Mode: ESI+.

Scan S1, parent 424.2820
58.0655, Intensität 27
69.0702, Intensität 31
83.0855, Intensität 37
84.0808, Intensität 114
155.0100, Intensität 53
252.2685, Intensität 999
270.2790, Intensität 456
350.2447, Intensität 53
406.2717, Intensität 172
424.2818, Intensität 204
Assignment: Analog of LPE O-16:1; mass difference -14.0157, -CH2. (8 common, 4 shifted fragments) That gives C20H42NO6P ([M+H]+). Likely change: one CH2 fewer (demethylated form or lower homolog). Retention time: 6.0 min.
Fragment ions: 69.0702 C5H9+ | 83.0855 C6H11+ | 84.0808 C5H10N+ | 155.0100 C3H8O5P+ | 252.2685 C17H34N+ (loss of C3H9O6P) | 270.2790 C17H36NO+ (loss of C3H7O5P) | 350.2447 C17H37NO4P+ (loss of C3H6O2) | 406.2717 C20H41NO5P+ (loss of H2O) | 424.2818 precursor

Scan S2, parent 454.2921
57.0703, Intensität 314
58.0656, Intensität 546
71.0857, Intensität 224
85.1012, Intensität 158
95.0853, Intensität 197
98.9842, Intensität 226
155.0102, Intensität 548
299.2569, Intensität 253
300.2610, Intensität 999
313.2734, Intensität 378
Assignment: [M+H]+ of LPE 16:0, C21H44NO7P (rule-based lipid annotation). Retention time: 6.0 min.
Fragment ions: 57.0703 C4H9+ | 58.0656 C3H8N+ | 71.0857 C5H11+ | 85.1012 C6H13+ | 95.0853 C7H11+ | 98.9842 H4O4P+ | 155.0102 C3H8O5P+ | 313.2734 C19H37O3+ (loss of C2H8NO4P)

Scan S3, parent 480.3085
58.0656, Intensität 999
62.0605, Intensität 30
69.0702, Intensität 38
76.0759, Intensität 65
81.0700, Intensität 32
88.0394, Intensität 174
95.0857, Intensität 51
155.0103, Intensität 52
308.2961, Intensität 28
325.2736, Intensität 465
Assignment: Likely formula C23H46NO7P ([M+H]+, ion C23H47NO7P+). Likely class: Glycerophospholipids. Retention time: 6.2 min.
Fragment ions: 58.0656 C3H8N+ | 76.0759 C3H10NO+ | 88.0394 C3H6NO2+ | 95.0857 C7H11+ | 155.0103 C3H8O5P+ | 325.2736 C20H37O3+ (loss of C3H10NO4P)
Candidates for C23H46NO7P [M+H]+, with the chance of each: CCCCCCCC=CCCCCCCCC(=O)OCC(O)COP(=O)(O)OCCNC (in silico), p=16% | CCCCCCC1CC1CCCCCCCC(=O)OCC(O)COP(=O)(O)OCCNC (in silico), p=3% | other, p=81%

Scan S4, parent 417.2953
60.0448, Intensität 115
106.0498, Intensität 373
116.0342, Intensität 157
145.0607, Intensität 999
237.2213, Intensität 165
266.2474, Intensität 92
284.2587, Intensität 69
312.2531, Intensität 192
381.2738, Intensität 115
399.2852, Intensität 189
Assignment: Likely formula C21H40N2O6 ([M+H]+, ion C21H41N2O6+). Retention time: 6.1 min.
Fragment ions: 60.0448 C2H6NO+ | 106.0498 C3H8NO3+ | 116.0342 C4H6NO3+ | 145.0607 C5H9N2O3+ | 237.2213 C16H29O+ (loss of C5H12N2O5) | 266.2474 C17H32NO+ (loss of C4H9NO5) | 284.2587 C17H34NO2+ (loss of C4H7NO4) | 312.2531 C18H34NO3+ (loss of C3H7NO3) | 381.2738 C21H37N2O4+ (loss of 2 H2O) | 399.2852 C21H39N2O5+ (loss of H2O)
Candidates for C21H40N2O6 [M+H]+, with the chance of each: CCCCCCCCCCCCCC(O)CC(=O)NCC(=O)NC(CO)C(=O)O (in silico), p=15% | CC(C)CCCCCCCCCCC(O)CC(=O)NCC(=O)NC(CO)C(=O)O (in silico), p=6% | other, p=79%

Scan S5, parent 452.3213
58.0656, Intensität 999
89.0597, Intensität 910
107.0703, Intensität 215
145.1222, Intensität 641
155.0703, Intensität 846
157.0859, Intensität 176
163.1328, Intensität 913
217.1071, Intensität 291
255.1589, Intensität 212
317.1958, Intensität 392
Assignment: The ion is C22H46NO8+. Retention time: 6.4 min.
Fragment ions: 89.0597 C4H9O2+ | 107.0703 C4H11O3+ | 145.1222 C8H17O2+ | 155.0703 C8H11O3+ | 157.0859 C8H13O3+ | 163.1328 C8H19O3+ | 217.1071 C10H17O5+

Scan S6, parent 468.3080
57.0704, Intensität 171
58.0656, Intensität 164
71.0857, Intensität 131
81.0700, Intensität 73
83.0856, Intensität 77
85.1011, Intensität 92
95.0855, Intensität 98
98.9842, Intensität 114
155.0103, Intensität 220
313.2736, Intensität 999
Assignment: The ion is C22H47NO7P+. Retention time: 6.2 min.
Fragment ions: 57.0704 C4H9+ | 58.0656 C3H8N+ | 71.0857 C5H11+ | 81.0700 C6H9+ | 83.0856 C6H11+ | 85.1011 C6H13+ | 95.0855 C7H11+ | 98.9842 H4O4P+ | 155.0103 C3H8O5P+ | 313.2736 C19H37O3+ (loss of C3H10NO4P)

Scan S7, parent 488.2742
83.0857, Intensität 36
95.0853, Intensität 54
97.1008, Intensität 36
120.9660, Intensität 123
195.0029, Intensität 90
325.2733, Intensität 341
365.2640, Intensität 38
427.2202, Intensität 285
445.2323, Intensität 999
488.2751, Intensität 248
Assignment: Likely formula C22H44NO7P ([M+Na]+, ion C22H44NNaO7P+). Retention time: 6.2 min.
Fragment ions: 95.0853 C7H11+ | 195.0029 C3H9NaO6P+ | 325.2733 C20H37O3+ (loss of C2H7NNaO4P) | 445.2323 C20H39NaO7P+ (loss of C2H5N) | 488.2751 precursor

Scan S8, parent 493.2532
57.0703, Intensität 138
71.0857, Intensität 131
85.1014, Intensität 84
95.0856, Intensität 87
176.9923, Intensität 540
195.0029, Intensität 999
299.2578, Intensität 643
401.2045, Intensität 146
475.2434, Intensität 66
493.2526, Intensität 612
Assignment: [M+Na]+ of LPG 15:0, C21H43O9P. Retention time: 6.0 min.
Fragment ions: 57.0703 C4H9+ | 71.0857 C5H11+ | 85.1014 C6H13+ | 95.0856 C7H11+ | 176.9923 C3H7NaO5P+ | 195.0029 C3H9NaO6P+ | 299.2578 C18H35O3+ (loss of C3H8NaO6P) | 475.2434 C21H41NaO8P+ (loss of H2O) | 493.2526 precursor

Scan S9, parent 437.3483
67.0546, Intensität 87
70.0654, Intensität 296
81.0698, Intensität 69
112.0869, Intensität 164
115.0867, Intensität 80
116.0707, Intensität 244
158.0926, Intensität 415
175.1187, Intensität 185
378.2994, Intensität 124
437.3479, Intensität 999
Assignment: Likely formula C24H44N4O3 ([M+H]+, ion C24H45N4O3+). Retention time: 6.0 min.
Fragment ions: 67.0546 C5H7+ | 70.0654 C4H8N+ | 81.0698 C6H9+ | 112.0869 C5H10N3+ | 115.0867 C5H11N2O+ | 116.0707 C5H10NO2+ | 158.0926 C6H12N3O2+ | 175.1187 C6H15N4O2+ | 378.2994 C23H40NO3+ (loss of CH5N3) | 437.3479 precursor

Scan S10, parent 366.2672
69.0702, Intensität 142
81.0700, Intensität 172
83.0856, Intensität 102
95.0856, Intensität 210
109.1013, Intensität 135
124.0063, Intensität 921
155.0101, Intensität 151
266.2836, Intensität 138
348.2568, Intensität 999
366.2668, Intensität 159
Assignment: Likely formula C18H39NO4S ([M+H]+, ion C18H40NO4S+). Likely class: Organic sulfonic acids and derivatives. Retention time: 6.1 min.
Fragment ions: 69.0702 C5H9+ | 81.0700 C6H9+ | 83.0856 C6H11+ | 95.0856 C7H11+ | 109.1013 C8H13+ | 124.0063 C2H6NO3S+ | 266.2836 C18H36N+ (loss of H4O4S) | 348.2568 C18H38NO3S+ (loss of H2O) | 366.2668 precursor
Candidates for C18H39NO4S [M+H]+, with the chance of each: 2-amino-3-hydroxy-octadecane-1-sulfonate, CCCCCCCCCCCCCCCC(O)C(N)CS(=O)(=O)O, p=49% | other, p=51%

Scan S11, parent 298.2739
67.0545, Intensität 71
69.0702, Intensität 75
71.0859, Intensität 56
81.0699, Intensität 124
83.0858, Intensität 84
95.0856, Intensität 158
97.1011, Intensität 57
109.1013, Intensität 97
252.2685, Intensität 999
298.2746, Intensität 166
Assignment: Likely formula C18H35NO2 ([M+H]+, ion C18H36NO2+). Retention time: 6.0 min.
Fragment ions: 67.0545 C5H7+ | 69.0702 C5H9+ | 71.0859 C5H11+ | 81.0699 C6H9+ | 83.0858 C6H11+ | 95.0856 C7H11+ | 97.1011 C7H13+ | 109.1013 C8H13+ (loss of C10H23NO2) | 252.2685 C17H34N+ (loss of CH2O2) | 298.2746 precursor
Candidates for C18H35NO2 [M+H]+, with the chance of each: 2-aminooctadec-9-enoic acid, CCCCCCCCC=CCCCCCCC(N)C(=O)O, p=37% | 6-dodecylpiperidine-2-carboxylic acid, CCCCCCCCCCCCC1CCCC(C(=O)O)N1, p=6% | other, p=57%

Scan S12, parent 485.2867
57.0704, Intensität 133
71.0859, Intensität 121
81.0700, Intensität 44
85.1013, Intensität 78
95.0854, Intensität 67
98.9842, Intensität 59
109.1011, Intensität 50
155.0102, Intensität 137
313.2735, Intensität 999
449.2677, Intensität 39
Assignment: Level 3: C22H45O9P | [M+H]+ | LPG 16:0 or isomer. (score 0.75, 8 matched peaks). Retention time: 6.4 min.
Fragment ions: 109.1011 C8H13+ | 155.0102 C3H8O5P+ | 313.2735 C19H37O3+ (loss of C3H9O6P)

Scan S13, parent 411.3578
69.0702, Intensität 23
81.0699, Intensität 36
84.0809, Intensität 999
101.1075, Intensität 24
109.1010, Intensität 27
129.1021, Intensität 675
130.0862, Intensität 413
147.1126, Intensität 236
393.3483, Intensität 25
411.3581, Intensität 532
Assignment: Likely formula C24H46N2O3 ([M+H]+, ion C24H47N2O3+). Retention time: 6.2 min.
Fragment ions: 84.0809 C5H10N+ | 129.1021 C6H13N2O+ | 130.0862 C6H12NO2+ | 147.1126 C6H15N2O2+ | 411.3581 precursor

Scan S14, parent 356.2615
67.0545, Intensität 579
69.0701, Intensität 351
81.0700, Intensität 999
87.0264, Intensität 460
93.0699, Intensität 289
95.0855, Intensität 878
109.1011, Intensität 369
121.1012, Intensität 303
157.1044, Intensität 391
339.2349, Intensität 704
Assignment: Level 4: C20H37NO2S | [M+H]+. Retention time: 6.0 min.
Fragment ions: 67.0545 C5H7+ | 69.0701 C5H9+ | 81.0700 C6H9+ | 87.0264 C4H7S+ | 93.0699 C7H9+ | 95.0855 C7H11+ | 109.1011 C8H13+ | 121.1012 C9H13+ | 157.1044 C9H17S+ (loss of C11H21NO2) | 339.2349 C20H35O2S+ (loss of NH3)

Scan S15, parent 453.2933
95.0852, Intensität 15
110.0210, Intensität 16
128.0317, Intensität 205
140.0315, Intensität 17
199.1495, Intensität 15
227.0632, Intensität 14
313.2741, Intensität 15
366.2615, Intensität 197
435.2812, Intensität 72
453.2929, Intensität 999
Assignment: Likely formula C22H42N2O6 ([M+Na]+, ion C22H42N2NaO6+). Likely class: Carboxylic acids and derivatives. Retention time: 6.3 min.
Fragment ions: 95.0852 C7H11+ | 110.0210 C3H5NNaO2+ | 128.0317 C3H7NNaO3+ | 140.0315 C4H7NNaO3+ | 227.0632 C7H12N2NaO5+ | 313.2741 C19H37O3+ (loss of C3H5N2NaO3) | 366.2615 C19H37NNaO4+ (loss of C3H5NO2) | 453.2929 precursor
Candidates for C22H42N2O6 [M+Na]+, with the chance of each: N-3-hydroxy-13-methyl-hexadecanoyl glycyl-serine, CC(C)CCCCCCCCCCCC(O)CC(=O)NCC(=O)NC(CO)C(=O)O, p=44% | CCCCCCCCCCCCCCC(O)CC(=O)NCC(=O)NC(CO)C(=O)O (in silico), p=5% | other, p=51%

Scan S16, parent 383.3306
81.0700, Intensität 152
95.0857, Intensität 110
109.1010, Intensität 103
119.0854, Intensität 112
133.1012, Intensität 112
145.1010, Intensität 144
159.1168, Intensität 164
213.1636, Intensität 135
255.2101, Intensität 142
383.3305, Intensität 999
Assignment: The ion is C27H43O+. Retention time: 6.0 min.
Fragment ions: 81.0700 C6H9+ | 95.0857 C7H11+ | 109.1010 C8H13+ | 119.0854 C9H11+ | 133.1012 C10H13+ | 145.1010 C11H13+ | 159.1168 C12H15+ | 213.1636 C16H21+ (loss of C11H22O) | 255.2101 C19H27+ (loss of C8H16O) | 383.3305 precursor

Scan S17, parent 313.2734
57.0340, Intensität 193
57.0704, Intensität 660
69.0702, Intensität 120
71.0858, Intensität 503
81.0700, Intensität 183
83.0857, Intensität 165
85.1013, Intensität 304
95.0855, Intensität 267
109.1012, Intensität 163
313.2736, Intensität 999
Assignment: The ion is C19H37O3+. Likely class: Glycerolipids. Retention time: 6.2 min.
Fragment ions: 57.0340 C3H5O+ | 57.0704 C4H9+ | 69.0702 C5H9+ | 71.0858 C5H11+ | 81.0700 C6H9+ | 83.0857 C6H11+ | 85.1013 C6H13+ | 95.0855 C7H11+ | 109.1012 C8H13+ | 313.2736 precursor

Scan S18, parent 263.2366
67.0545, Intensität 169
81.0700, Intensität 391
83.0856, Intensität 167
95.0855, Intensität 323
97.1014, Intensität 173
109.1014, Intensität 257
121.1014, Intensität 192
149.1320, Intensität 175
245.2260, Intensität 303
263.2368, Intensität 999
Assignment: The ion is C18H31O+. Retention time: 6.4 min.
Fragment ions: 67.0545 C5H7+ (loss of C13H24O) | 81.0700 C6H9+ (loss of C12H22O) | 83.0856 C6H11+ (loss of C12H20O) | 95.0855 C7H11+ (loss of C11H20O) | 97.1014 C7H13+ (loss of C11H18O) | 109.1014 C8H13+ (loss of C10H18O) | 121.1014 C9H13+ (loss of C9H18O) | 149.1320 C11H17+ (loss of C7H14O) | 245.2260 C18H29+ (loss of H2O) | 263.2368 precursor

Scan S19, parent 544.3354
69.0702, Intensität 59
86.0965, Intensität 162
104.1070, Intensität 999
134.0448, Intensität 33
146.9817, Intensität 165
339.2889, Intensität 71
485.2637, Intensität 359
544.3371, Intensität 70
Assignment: LPC 18:1, C26H52NO7P, [M+Na]+ (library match). Retention time: 6.5 min.
Fragment ions: 86.0965 C5H12N+ | 104.1070 C5H14NO+ | 146.9817 C2H5NaO4P+ | 339.2889 C21H39O3+ | 485.2637 C23H43NaO7P+ (loss of C3H9N) | 544.3371 precursor

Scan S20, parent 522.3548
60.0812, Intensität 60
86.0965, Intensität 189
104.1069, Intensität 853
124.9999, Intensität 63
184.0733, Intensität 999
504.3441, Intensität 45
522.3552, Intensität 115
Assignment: Fragments are those of a lysophosphatidylcholine. Mass fits LPC 18:1, C26H52NO7P, as [M+H]+. Retention time: 6.5 min.
Fragment ions: 60.0812 C3H10N+ | 86.0965 C5H12N+ | 104.1069 C5H14NO+ | 124.9999 C2H6O4P+ | 184.0733 C5H15NO4P+ | 504.3441 C26H51NO6P+ (loss of H2O) | 522.3552 precursor

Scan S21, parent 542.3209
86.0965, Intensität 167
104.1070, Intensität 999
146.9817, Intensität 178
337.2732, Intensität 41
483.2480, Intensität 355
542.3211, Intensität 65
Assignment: Likely formula C26H50NO7P ([M+Na]+, ion C26H50NNaO7P+). Retention time: 6.1 min.
Fragment ions: 86.0965 C5H12N+ | 104.1070 C5H14NO+ | 146.9817 C2H5NaO4P+ | 337.2732 C21H37O3+ | 483.2480 C23H41NaO7P+ (loss of C3H9N) | 542.3211 precursor

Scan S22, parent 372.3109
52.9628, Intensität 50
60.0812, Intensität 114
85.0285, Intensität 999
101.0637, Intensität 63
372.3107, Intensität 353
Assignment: The ion is C21H42NO4+. Retention time: 6.2 min.
Fragment ions: 60.0812 C3H10N+ | 85.0285 C4H5O2+ | 372.3107 precursor

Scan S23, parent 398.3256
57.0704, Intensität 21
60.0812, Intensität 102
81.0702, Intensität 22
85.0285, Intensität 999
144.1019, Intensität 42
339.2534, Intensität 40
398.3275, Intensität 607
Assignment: Lipid: CAR 16:1 (C23H43NO4, [M+H]+). Retention time: 6.4 min.
Fragment ions: 60.0812 C3H10N+ | 85.0285 C4H5O2+ | 144.1019 C7H14NO2+ | 339.2534 C20H35O4+ (loss of C3H9N) | 398.3275 precursor

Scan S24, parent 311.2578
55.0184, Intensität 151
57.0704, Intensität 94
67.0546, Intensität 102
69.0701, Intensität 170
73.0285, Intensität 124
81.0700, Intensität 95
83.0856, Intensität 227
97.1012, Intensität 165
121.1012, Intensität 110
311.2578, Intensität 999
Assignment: The ion is C19H35O3+. Retention time: 6.3 min.
Fragment ions: 55.0184 C3H3O+ | 57.0704 C4H9+ | 67.0546 C5H7+ | 69.0701 C5H9+ | 73.0285 C3H5O2+ | 81.0700 C6H9+ | 83.0856 C6H11+ | 97.1012 C7H13+ | 121.1012 C9H13+ (loss of C10H22O3) | 311.2578 precursor

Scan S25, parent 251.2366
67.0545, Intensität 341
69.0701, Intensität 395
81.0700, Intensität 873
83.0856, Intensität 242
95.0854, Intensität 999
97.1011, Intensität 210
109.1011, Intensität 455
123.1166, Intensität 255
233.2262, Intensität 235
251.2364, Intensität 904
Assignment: The ion is C17H31O+. Retention time: 6.0 min.
Fragment ions: 67.0545 C5H7+ (loss of C12H24O) | 69.0701 C5H9+ (loss of C12H22O) | 81.0700 C6H9+ (loss of C11H22O) | 83.0856 C6H11+ (loss of C11H20O) | 95.0854 C7H11+ (loss of C10H20O) | 97.1011 C7H13+ (loss of C10H18O) | 109.1011 C8H13+ (loss of C9H18O) | 123.1166 C9H15+ (loss of C8H16O) | 233.2262 C17H29+ (loss of H2O) | 251.2364 precursor

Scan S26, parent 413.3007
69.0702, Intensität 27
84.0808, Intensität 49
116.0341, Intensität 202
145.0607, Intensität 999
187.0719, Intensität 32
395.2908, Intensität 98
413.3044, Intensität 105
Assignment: The ion is C22H41N2O5+. Retention time: 6.3 min.
Fragment ions: 84.0808 C5H10N+ | 116.0341 C4H6NO3+ | 145.0607 C5H9N2O3+ | 395.2908 C22H39N2O4+ (loss of H2O) | 413.3044 precursor

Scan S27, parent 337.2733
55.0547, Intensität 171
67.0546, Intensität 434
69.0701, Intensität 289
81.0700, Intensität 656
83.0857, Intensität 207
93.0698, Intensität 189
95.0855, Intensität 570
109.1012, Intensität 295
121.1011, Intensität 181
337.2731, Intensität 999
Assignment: The ion is C21H37O3+. Retention time: 6.1 min.
Fragment ions: 55.0547 C4H7+ | 67.0546 C5H7+ | 69.0701 C5H9+ | 81.0700 C6H9+ | 83.0857 C6H11+ | 93.0698 C7H9+ | 95.0855 C7H11+ | 109.1012 C8H13+ | 121.1011 C9H13+ | 337.2731 precursor

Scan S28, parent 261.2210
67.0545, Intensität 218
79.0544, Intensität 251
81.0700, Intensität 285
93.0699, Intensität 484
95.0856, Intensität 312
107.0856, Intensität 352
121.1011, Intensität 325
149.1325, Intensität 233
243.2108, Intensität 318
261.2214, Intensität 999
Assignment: The ion is C18H29O+. Retention time: 5.9 min.
Fragment ions: 67.0545 C5H7+ (loss of C13H22O) | 79.0544 C6H7+ (loss of C12H22O) | 81.0700 C6H9+ (loss of C12H20O) | 93.0699 C7H9+ (loss of C11H20O) | 95.0856 C7H11+ (loss of C11H18O) | 107.0856 C8H11+ (loss of C10H18O) | 121.1011 C9H13+ (loss of C9H16O) | 149.1325 C11H17+ (loss of C7H12O) | 243.2108 C18H27+ (loss of H2O) | 261.2214 precursor

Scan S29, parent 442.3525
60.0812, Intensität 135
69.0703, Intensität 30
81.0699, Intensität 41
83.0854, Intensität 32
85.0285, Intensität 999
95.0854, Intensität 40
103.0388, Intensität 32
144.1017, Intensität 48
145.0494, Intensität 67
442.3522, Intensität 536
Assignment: [M+H]+ of CAR 18:1;O, C25H47NO5 (rule-based lipid annotation). Retention time: 6.3 min.
Fragment ions: 60.0812 C3H10N+ | 81.0699 C6H9+ | 85.0285 C4H5O2+ | 144.1017 C7H14NO2+ | 145.0494 C6H9O4+ | 442.3522 precursor

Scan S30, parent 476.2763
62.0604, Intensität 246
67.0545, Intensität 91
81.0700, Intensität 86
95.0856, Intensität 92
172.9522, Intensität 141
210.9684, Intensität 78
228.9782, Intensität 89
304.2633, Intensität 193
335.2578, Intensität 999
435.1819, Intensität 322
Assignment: Fragments are those of a lysophosphatidylethanolamine. Mass fits LPE 18:3, C23H42NO7P, as [M+H]+. Retention time: 5.9 min.
Fragment ions: 62.0604 C2H8NO+ | 67.0545 C5H7+ | 81.0700 C6H9+ | 95.0856 C7H11+ | 304.2633 C20H34NO+ (loss of C3H9O6P) | 335.2578 C21H35O3+ (loss of C2H8NO4P)

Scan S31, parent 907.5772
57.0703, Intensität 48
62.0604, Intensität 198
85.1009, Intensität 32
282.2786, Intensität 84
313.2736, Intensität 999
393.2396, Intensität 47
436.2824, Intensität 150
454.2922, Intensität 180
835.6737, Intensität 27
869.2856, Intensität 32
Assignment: The ion is C42H89N2O14P2+. Retention time: 6.2 min.
Fragment ions: 57.0703 C4H9+ | 62.0604 C2H8NO+ | 282.2786 C18H36NO+ | 313.2736 C19H37O3+ | 393.2396 C19H38O6P+ | 436.2824 C21H43NO6P+ | 454.2922 C21H45NO7P+

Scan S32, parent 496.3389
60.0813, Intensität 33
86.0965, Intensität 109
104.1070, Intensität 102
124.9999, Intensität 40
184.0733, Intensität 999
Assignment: LPC 16:0, C24H50NO7P, [M+H]+; lysophosphatidylcholine by its class-specific fragments. Retention time: 6.2 min.
Fragment ions: 86.0965 C5H12N+ | 104.1070 C5H14NO+ | 124.9999 C2H6O4P+ | 184.0733 C5H15NO4P+

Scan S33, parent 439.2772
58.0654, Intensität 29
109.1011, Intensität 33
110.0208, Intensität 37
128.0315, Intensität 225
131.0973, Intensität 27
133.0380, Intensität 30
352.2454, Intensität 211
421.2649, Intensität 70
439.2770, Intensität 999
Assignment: Likely formula C21H40N2O6 ([M+Na]+, ion C21H40N2NaO6+). Retention time: 6.1 min.
Fragment ions: 58.0654 C3H8N+ | 109.1011 C8H13+ | 110.0208 C3H5NNaO2+ | 128.0315 C3H7NNaO3+ | 133.0380 C5H6N2NaO+ | 352.2454 C18H35NNaO4+ (loss of C3H5NO2) | 439.2770 precursor
Candidates for C21H40N2O6 [M+Na]+, with the chance of each: CCCCCCCCCCCCCC(O)CC(=O)NCC(=O)NC(CO)C(=O)O (in silico), p=7% | CC(C)CCCCCCCCCCC(O)CC(=O)NCC(=O)NC(CO)C(=O)O (in silico), p=5% | other, p=88%

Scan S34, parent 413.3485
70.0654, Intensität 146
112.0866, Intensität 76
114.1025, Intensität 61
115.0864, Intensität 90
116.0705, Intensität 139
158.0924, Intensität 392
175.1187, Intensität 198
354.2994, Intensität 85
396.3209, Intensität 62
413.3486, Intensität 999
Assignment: Formula C22H44N4O3, ion [M+H]+. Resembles C16:0 N-Acyl Arginine (C(CCCN=C(N)N)(NC(=O)CCCCCCCCCCCCCCC)C(=O)O) but not peak for peak; possibly an isomer. Branching and double-bond position are not determined by this spectrum. Retention time: 6.2 min.
Fragment ions: 70.0654 C4H8N+ | 112.0866 C5H10N3+ | 114.1025 C5H12N3+ | 115.0864 C5H11N2O+ | 116.0705 C5H10NO2+ | 158.0924 C6H12N3O2+ | 175.1187 C6H15N4O2+ | 354.2994 C21H40NO3+ (loss of CH5N3) | 396.3209 C22H42N3O3+ (loss of NH3) | 413.3486 precursor

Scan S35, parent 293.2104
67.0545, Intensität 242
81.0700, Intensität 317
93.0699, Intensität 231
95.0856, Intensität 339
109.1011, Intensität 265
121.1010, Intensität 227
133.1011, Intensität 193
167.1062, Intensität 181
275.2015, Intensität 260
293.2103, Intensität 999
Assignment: The ion is C18H29O3+. Likely class: Fatty Acyls. Retention time: 6.4 min.
Fragment ions: 67.0545 C5H7+ | 81.0700 C6H9+ | 93.0699 C7H9+ | 95.0856 C7H11+ (loss of C11H18O3) | 109.1011 C8H13+ (loss of C10H16O3) | 121.1010 C9H13+ (loss of C9H16O3) | 133.1011 C10H13+ (loss of C8H16O3) | 167.1062 C10H15O2+ (loss of C8H14O) | 293.2103 precursor

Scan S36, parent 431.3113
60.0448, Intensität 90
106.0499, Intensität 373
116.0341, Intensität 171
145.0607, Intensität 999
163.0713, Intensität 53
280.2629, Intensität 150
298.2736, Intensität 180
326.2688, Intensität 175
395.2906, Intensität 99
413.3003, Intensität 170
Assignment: Likely formula C22H42N2O6 ([M+H]+, ion C22H43N2O6+). Retention time: 6.3 min.
Fragment ions: 60.0448 C2H6NO+ | 106.0499 C3H8NO3+ | 116.0341 C4H6NO3+ | 145.0607 C5H9N2O3+ | 163.0713 C5H11N2O4+ | 280.2629 C18H34NO+ (loss of C4H9NO5) | 298.2736 C18H36NO2+ (loss of C4H7NO4) | 326.2688 C19H36NO3+ (loss of C3H7NO3) | 395.2906 C22H39N2O4+ (loss of 2 H2O) | 413.3003 C22H41N2O5+ (loss of H2O)
Candidates for C22H42N2O6 [M+H]+, with the chance of each: N-3-hydroxy-13-methyl-hexadecanoyl glycyl-serine, CC(C)CCCCCCCCCCCC(O)CC(=O)NCC(=O)NC(CO)C(=O)O, p=30% | CCCCCCCCCCCCCCC(O)CC(=O)NCC(=O)NC(CO)C(=O)O (in silico), p=3% | CCCC(C)CCCCCCCCCC(O)CC(=O)NCC(=O)NC(CO)C(=O)O, p=3% | other, p=64%

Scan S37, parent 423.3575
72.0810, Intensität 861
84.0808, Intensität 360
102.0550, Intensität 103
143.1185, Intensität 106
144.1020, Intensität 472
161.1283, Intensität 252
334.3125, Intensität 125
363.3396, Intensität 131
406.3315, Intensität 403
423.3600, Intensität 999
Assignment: Likely formula C25H46N2O3 ([M+H]+, ion C25H47N2O3+). Retention time: 5.9 min.
Fragment ions: 72.0810 C4H10N+ | 84.0808 C5H10N+ | 102.0550 C4H8NO2+ | 143.1185 C7H15N2O+ | 144.1020 C7H14NO2+ | 161.1283 C7H17N2O2+ | 406.3315 C25H44NO3+ (loss of NH3) | 423.3600 precursor

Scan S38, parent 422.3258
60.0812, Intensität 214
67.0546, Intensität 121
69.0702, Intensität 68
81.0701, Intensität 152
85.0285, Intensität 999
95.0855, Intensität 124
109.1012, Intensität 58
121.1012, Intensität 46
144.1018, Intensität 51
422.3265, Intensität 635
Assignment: The ion is C25H44NO4+. Retention time: 6.3 min.
Fragment ions: 60.0812 C3H10N+ | 67.0546 C5H7+ | 69.0702 C5H9+ | 81.0701 C6H9+ | 85.0285 C4H5O2+ | 95.0855 C7H11+ | 109.1012 C8H13+ | 121.1012 C9H13+ | 144.1018 C7H14NO2+ | 422.3265 precursor

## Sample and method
Source given for the study: environmental samples
MS platform: Q Exactive
Method: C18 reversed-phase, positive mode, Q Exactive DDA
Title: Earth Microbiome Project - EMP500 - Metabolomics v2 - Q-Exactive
